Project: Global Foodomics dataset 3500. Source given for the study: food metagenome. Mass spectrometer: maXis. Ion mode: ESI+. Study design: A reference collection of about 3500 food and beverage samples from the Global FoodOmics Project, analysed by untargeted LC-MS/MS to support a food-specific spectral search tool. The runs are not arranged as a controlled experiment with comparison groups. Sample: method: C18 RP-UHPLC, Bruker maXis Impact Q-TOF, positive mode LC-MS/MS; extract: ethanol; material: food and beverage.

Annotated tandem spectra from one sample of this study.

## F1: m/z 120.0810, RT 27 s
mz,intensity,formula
77.039,26,C6H5+
91.055,46,C7H7+
95.050,26,
102.047,13,C8H6+•
103.055,100,C8H7+
104.058,12,
105.045,72,
106.048,4,
118.067,8,
120.082,23,precursor
Annotation: Ion formula C8H10N+; adduct and structure open. May be an in-source fragment.

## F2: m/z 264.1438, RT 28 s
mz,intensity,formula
86.097,8,C5H12N+
87.032,10,
128.107,13,C7H14NO+
131.057,29,
144.065,8,C6H10NO3+
182.117,26,C10H16NO2+
200.128,100,C10H18NO3+
201.132,8,
228.123,27,C11H18NO4+
246.133,9,C11H20NO5+
Annotation: Ion C11H22NO6+, likely [M+H]+ of C11H21NO6; structure open.
Chance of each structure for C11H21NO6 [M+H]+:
  0.19 CC(C)CC(NCC(=O)C(O)C(O)CO)C(=O)O
  0.16 CC(C)CC(NCC1(O)OCC(O)C1O)C(=O)O (in silico)
  0.65 something else

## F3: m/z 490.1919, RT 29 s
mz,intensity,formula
120.081,15,C8H10N+
132.081,12,C9H10N+
166.086,22,C9H12NO2+
178.086,9,C10H12NO2+
244.096,14,C14H14NO3+
264.122,36,C14H18NO4+
292.118,59,C15H18NO5+
293.121,12,
310.128,100,C15H20NO6+
311.132,18,
Annotation: Ion C21H32NO12+, likely [M+H]+ of C21H31NO12; structure open.
Chance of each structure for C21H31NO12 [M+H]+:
  0.24 O=C(O)C(Cc1ccccc1)NCC1(O)OCC(O)C(OC2OC(CO)C(O)C(O)C2O)C1O
  0.06 O=C(O)C(Cc1ccccc1)NCC1(O)OC(CO)C(OC2OC(CO)C(O)C(O)C2O)C1O (in silico)
  0.70 something else

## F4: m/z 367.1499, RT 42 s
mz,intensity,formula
118.066,16,C8H8N+
130.065,36,C9H8N+
132.081,20,C9H10N+
144.081,36,C10H10N+
146.061,74,C9H8NO+
156.082,30,
170.059,20,C11H8NO+
188.070,100,C11H10NO2+
229.095,51,C10H15NO5+•
332.112,24,C17H18NO6+
Annotation: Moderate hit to 1-beta-D-Glucopyranosyl-L-tryptophan, NC(Cc1cn(C2OC(CO)C(O)C(O)C2O)c2ccccc12)C(=O)O; C17H22N2O7 as [M+H]+. The formula is firmer than the structure.

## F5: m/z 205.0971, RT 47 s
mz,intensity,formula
115.054,19,C9H7+
118.065,100,C8H8N+ from *c1c[nH]c2ccccc12
130.065,20,C9H8N+ indolylmethyl (quinolinium)
132.081,34,C9H10N+ from *Cc1c[nH]c2ccccc12
142.065,26,C10H8N+
143.073,53,C10H9N+•
144.080,49,C10H10N+
146.060,100,C9H8NO+
159.092,17,C10H11N2+ tryptophan immonium
170.060,20,C11H8NO+
Annotation: Level 2: Tryptophan | C11H12N2O2 | [M+H]+ | NC(Cc1c[nH]c2ccccc12)C(=O)O

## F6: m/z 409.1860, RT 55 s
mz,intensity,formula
132.081,3,
144.079,3,
146.060,25,C9H8NO+
147.049,2,
159.092,4,C10H11N2+
170.062,2,
188.070,100,C11H10NO2+
189.074,9,
205.096,20,C11H13N2O2+
206.099,2,
Annotation: Ion formula C22H25N4O4+; adduct and structure open.
Chance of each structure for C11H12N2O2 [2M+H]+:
  0.30 Tryptophan, NC(Cc1c[nH]c2ccccc12)C(=O)O
  0.70 something else

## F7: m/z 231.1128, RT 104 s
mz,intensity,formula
130.065,18,C9H8N+ indolylmethyl (quinolinium)
143.074,48,C10H9N+•
144.078,18,
146.060,10,C9H8NO+
154.066,17,C11H8N+
156.080,10,
157.089,11,C11H11N+•
158.096,100,C11H12N+
159.100,11,
168.080,30,C12H10N+
Annotation: Tetrahydroharman-3-carboxylic acid, C13H14N2O2, [M+H]+, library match (level 2). SMILES CC1NC(C(=O)O)Cc2c1[nH]c1ccccc21

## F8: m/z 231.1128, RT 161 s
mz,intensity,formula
130.065,24,C9H8N+ indolylmethyl (quinolinium)
143.073,50,C10H9N+•
144.077,10,
146.061,11,
154.066,13,C11H8N+
156.082,15,
157.089,18,C11H11N+•
158.097,100,C11H12N+
168.081,30,C12H10N+
183.092,15,
Annotation: Tetrahydroharman-3-carboxylic acid, C13H14N2O2, [M+H]+, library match (level 2). SMILES CC1NC(C(=O)O)Cc2c1[nH]c1ccccc21

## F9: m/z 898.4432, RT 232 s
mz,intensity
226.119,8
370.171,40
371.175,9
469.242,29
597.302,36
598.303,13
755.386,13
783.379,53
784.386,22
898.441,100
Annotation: Unknown.

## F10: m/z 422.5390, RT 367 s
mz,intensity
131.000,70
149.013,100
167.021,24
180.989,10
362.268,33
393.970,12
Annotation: No annotation.

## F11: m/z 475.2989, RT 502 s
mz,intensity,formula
251.047,81,C12H12O4P+
252.053,10,
269.055,3,
307.110,100,C16H20O4P+
308.112,21,
363.172,91,C20H28O4P+
364.177,29,
365.168,3,
419.234,9,C24H36O4P+
420.240,3,
Annotation: Ion C28H44O4P+, likely [M+H]+ of C28H43O4P; structure open.
Chance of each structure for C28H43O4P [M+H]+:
  0.30 bis(2,4-ditert-butylphenyl) hydrogen phosphate, CC(C)(C)c1ccc(OP(=O)(O)Oc2ccc(C(C)(C)C)cc2C(C)(C)C)c(C(C)(C)C)c1
  0.07 bis(2,6-ditert-butylphenyl) hydrogen phosphate, CC(C)(C)c1cccc(C(C)(C)C)c1OP(=O)(O)Oc1c(C(C)(C)C)cccc1C(C)(C)C
  0.04 CC(C)(C)CC(C)(C)c1ccc(OP(=O)(O)Oc2ccc(C(C)(C)CC(C)(C)C)cc2)cc1
  0.03 bis(3,5-ditert-butylphenyl) hydrogen phosphate, CC(C)(C)c1cc(OP(=O)(O)Oc2cc(C(C)(C)C)cc(C(C)(C)C)c2)cc(C(C)(C)C)c1
  0.56 something else

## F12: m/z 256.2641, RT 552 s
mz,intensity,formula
70.067,7,
83.086,9,C6H11+
84.081,27,C5H10N+
97.101,8,C7H13+
98.094,4,
210.223,3,C14H28N+
238.253,23,C16H32N+
239.255,3,
256.263,100,precursor
Annotation: Ion C16H34NO+, likely [M+H]+ of C16H33NO; structure open.

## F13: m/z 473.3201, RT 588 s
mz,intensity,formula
249.068,15,C13H14O3P+
250.071,3,
305.130,49,C17H22O3P+
306.134,10,
361.194,100,C21H30O3P+
362.197,23,
363.199,3,
417.257,19,C25H38O3P+
418.261,6,
473.319,3,precursor
Annotation: Ion C29H46O3P+, likely [M+H]+ of C29H45O3P; structure open.
Chance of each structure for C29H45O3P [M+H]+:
  0.25 CC(C)(C)c1ccc(OP(C)(=O)Oc2ccc(C(C)(C)C)cc2C(C)(C)C)c(C(C)(C)C)c1
  0.14 bis(2,4-ditert-butylphenyl) methyl phosphite, COP(Oc1ccc(C(C)(C)C)cc1C(C)(C)C)Oc1ccc(C(C)(C)C)cc1C(C)(C)C
  0.11 Cc1cc(C(C)(C)C)c(OP(O)Oc2ccc(C(C)(C)C)cc2C(C)(C)C)c(C(C)(C)C)c1
  0.50 something else

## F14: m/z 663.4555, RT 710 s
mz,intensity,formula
439.204,39,C26H32O4P+
440.208,10,
495.267,100,C30H40O4P+
496.271,38,
551.328,77,C34H48O4P+
552.333,32,
553.342,5,
607.391,51,C38H56O4P+
608.398,21,
663.452,14,precursor
Annotation: [M+H]+ of Tris(2,4-di-tert-butylphenyl)phosphate (C42H63O4P); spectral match. CC(C)(C)c1ccc(OP(=O)(Oc2ccc(C(C)(C)C)cc2C(C)(C)C)Oc2ccc(C(C)(C)C)cc2C(C)(C)C)c(C(C)(C)C)c1
